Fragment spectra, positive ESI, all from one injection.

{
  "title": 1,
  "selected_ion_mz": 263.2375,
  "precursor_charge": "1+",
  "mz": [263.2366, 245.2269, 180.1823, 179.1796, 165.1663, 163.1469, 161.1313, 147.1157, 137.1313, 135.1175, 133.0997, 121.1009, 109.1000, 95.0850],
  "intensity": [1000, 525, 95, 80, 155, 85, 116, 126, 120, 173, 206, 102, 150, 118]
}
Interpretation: The ion is C18H31O+. Estimated probability 0.99. Retention 8.1 min.

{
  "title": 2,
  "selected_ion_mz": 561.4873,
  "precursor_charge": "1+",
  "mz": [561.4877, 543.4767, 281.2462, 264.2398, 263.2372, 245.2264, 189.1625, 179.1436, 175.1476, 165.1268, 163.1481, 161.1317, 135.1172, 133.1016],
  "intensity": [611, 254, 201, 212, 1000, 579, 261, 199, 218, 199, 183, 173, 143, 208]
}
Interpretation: The ion is C36H65O4+. Likely class: Fatty Acyls. Estimated probability 1.00. Retention 8.1 min.

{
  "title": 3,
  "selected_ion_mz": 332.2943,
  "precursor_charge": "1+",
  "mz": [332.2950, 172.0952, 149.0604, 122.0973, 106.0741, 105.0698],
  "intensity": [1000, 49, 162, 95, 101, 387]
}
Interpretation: Likely formula C22H37NO ([M+H]+, ion C22H38NO+). Likely class: Fatty Acyls. Estimated probability 0.99. Retention 8.5 min.
Ranked candidates for C22H37NO [M+H]+: phenylethylamide 331, CCCCCCCCCCCCCC(=O)NCCc1ccccc1 (24%); something else (76%)

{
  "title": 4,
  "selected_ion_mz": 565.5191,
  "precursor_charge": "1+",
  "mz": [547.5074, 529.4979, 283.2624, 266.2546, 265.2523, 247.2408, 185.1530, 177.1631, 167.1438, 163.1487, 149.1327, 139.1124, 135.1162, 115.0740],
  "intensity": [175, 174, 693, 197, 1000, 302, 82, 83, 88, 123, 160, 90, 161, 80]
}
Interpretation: The ion is C36H69O4+. Likely class: Fatty Acyls. Estimated probability 1.00. Retention 8.9 min.

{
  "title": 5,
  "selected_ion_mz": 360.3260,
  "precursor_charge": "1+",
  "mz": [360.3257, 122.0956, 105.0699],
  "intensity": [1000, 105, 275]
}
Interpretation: Likely formula C24H41NO ([M+H]+, ion C24H42NO+). Likely class: Fatty Acyls. Estimated probability 0.99. Retention 9.5 min.
Ranked candidates for C24H41NO [M+H]+: C16 0 N-Acyl 2-phenylethylamine, CCCCCCCCCCCCCCCC(=O)NCCc1ccccc1 (30%); something else (70%)

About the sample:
Source: Cyanobacteria
Mass spectrometer: maXis
Data set: Cyanobacteria Plate 32 33 34
